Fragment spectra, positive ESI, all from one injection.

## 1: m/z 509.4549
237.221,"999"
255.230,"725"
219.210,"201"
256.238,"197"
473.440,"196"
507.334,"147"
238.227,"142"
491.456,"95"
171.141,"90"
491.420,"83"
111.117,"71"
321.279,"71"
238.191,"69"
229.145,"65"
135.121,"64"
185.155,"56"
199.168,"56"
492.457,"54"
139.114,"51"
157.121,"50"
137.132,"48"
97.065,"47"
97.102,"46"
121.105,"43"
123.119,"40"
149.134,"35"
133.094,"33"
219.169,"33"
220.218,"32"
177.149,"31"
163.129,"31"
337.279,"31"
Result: Composition C32H61O4+; not identified further. (p = 1.00). Elutes at 428 s.
Fragment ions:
- 97.065 = C6H9O+
- 97.102 = C7H13+
- 111.117 = C8H15+
- 137.132 = C10H17+
- 157.121 = C9H17O2+
- 185.155 = C11H21O2+
- 199.168 = C12H23O2+
- 219.210 = C16H27+
- 229.145 = C12H21O4+
- 237.221 = C16H29O+
- 255.230 = C16H31O2+
- 321.279 = C21H37O2+
- 473.440 = C32H57O2+ (2 H2O lost)

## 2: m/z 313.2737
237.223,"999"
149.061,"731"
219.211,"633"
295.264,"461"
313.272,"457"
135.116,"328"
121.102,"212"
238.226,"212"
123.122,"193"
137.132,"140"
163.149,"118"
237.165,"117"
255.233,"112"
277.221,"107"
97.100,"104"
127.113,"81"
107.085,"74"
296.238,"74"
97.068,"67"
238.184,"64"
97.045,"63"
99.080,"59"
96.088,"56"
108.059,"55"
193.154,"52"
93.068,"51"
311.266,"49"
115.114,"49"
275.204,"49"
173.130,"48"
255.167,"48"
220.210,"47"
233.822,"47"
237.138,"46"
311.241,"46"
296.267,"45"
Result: Composition C19H37O3+; not identified further. (p = 1.00). Elutes at 442 s.
Fragment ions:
- 93.068 = C7H9+
- 97.100 = C7H13+
- 99.080 = C6H11O+
- 107.085 = C8H11+
- 121.102 = C9H13+
- 127.113 = C8H15O+
- 135.116 = C10H15+
- 137.132 = C10H17+
- 163.149 = C12H19+
- 219.211 = C16H27+ (C3H10O3 lost)
- 237.223 = C16H29O+ (C3H8O2 lost)
- 255.233 = C16H31O2+ (C3H6O lost)
- 295.264 = C19H35O2+ (H2O lost)

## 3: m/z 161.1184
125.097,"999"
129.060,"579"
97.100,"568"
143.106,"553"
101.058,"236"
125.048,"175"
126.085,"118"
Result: Likely formula C8H16O3 ([M+H]+, ion C8H17O3+). (p = 0.94). Elutes at 164 s.
Fragment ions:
- 97.100 = C7H13+ (CH2O2 + H2O lost)
- 101.058 = C5H9O2+ (C3H8O lost)
- 125.097 = C8H13O+ (2 H2O lost)
- 143.106 = C8H15O2+ (H2O lost)
Candidates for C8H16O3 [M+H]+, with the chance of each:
- 3-Hydroxyoctanoic acid, CCCCCC(O)CC(=O)O 39%
- 7-Hydroxyoctanoic acid, CC(O)CCCCCC(=O)O 17%
- 8-Hydroxyoctanoic acid, O=C(O)CCCCCCCO 15%
- 4-hydroxy-octanoic acid, CCCCC(O)CCC(=O)O 4%
- none of these 25%

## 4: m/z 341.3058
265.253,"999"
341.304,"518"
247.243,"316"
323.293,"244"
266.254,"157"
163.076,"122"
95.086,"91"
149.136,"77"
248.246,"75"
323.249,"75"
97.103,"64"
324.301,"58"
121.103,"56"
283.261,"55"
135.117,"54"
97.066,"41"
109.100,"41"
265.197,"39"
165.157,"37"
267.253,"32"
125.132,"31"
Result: Composition C21H41O3+; not identified further. Class: Fatty Acyls. (p = 1.00). Elutes at 480 s.
Fragment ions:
- 95.086 = C7H11+
- 97.066 = C6H9O+
- 97.103 = C7H13+
- 109.100 = C8H13+
- 121.103 = C9H13+
- 135.117 = C10H15+
- 247.243 = C18H31+ (C3H10O3 lost)
- 265.253 = C18H33O+ (C3H8O2 lost)
- 283.261 = C18H35O2+ (C3H6O lost)
- 323.293 = C21H39O2+ (H2O lost)
- 341.304 = C21H41O3+ precursor

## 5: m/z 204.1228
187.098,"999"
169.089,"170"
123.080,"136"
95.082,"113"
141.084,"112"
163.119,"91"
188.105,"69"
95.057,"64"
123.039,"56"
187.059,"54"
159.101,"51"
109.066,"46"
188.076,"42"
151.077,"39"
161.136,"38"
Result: Likely formula C9H14O4 ([M+NH4]+, ion C9H18NO4+). (p = 0.94). Elutes at 145 s.
Fragment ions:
- 109.066 = C7H9O+ (C2H9NO3 lost)
- 123.080 = C8H11O+ (CH7NO3 lost)
- 159.101 = C8H15O3+ (CH3NO lost)
- 187.098 = C9H15O4+ (NH3 lost)
Candidates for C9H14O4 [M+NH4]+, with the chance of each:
- 5-(2-Methylpropyl)tetrahydro-2-oxo-3-furancarboxylic acid, CC(C)CC1CC(C(=O)O)C(=O)O1 7%
- 5-Butyltetrahydro-2-oxo-3-furancarboxylic acid, CCCCC1CC(C(=O)O)C(=O)O1 6%
- none of these 87%

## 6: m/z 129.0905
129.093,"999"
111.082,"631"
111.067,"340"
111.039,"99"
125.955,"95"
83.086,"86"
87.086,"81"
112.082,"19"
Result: Likely formula C7H12O2 ([M+H]+, ion C7H13O2+). (p = 0.94). Elutes at 129 s.
Fragment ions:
- 83.086 = C6H11+ (CH2O2 lost)
- 111.082 = C7H11O+ (H2O lost)
- 129.093 = C7H13O2+ precursor
Candidates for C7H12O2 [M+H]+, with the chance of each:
- 2-heptenoic acid, CCCCC=CC(=O)O 25%
- 5-propyloxolan-2-one, CCCC1CCC(=O)O1 10%
- CC1CCC(=O)OC1C 6%
- 3-Methyl-2-hexenoic acid, CCCC(C)=CC(=O)O 4%
- none of these 55%

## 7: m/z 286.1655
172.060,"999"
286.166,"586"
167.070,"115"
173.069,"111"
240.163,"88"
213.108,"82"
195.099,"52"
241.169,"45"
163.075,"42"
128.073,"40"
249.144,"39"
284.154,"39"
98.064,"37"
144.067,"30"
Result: Composition C14H24NO5+; not identified further. (p = 0.94). Elutes at 147 s.
Fragment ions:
- 167.070 = C9H11O3+
- 172.060 = C7H10NO4+
- 286.166 = C14H24NO5+ precursor

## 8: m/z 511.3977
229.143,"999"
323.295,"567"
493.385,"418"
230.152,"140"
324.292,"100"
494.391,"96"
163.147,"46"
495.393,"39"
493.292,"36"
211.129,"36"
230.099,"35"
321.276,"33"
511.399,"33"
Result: Likely formula C30H54O6 ([M+H]+, ion C30H55O6+). (p = 0.96). Elutes at 509 s.
Fragment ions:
- 163.147 = C12H19+
- 229.143 = C12H21O4+
- 323.295 = C21H39O2+
- 493.385 = C30H53O5+ (H2O lost)
- 511.399 = C30H55O6+ precursor
Candidates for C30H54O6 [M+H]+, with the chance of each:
- CCCCCCCCC=CCCCCCCCC(=O)OCC(C)OC(=O)CCCCCCCC(=O)O (in silico) 5%
- CCCCCCCCC=CCCCCCCCC(=O)OCCCOC(=O)CCCCCCCC(=O)O (in silico) 5%
- CCCCCCCCC=CCCCCCCCC(=O)OC(C)COC(=O)CCCCCCCC(=O)O (in silico) 4%
- none of these 86%

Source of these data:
Sample origin: Homo sapiens
Mass spectrometer: maXis
Preparation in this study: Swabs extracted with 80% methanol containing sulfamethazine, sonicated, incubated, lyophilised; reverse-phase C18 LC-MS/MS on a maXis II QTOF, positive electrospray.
Sample: material: skin swab; extract: 80% methanol; clinical group: deceased; treatment: decomposition of donor body outdoors; method: reverse phase C18, positive ESI, maXis II
Study: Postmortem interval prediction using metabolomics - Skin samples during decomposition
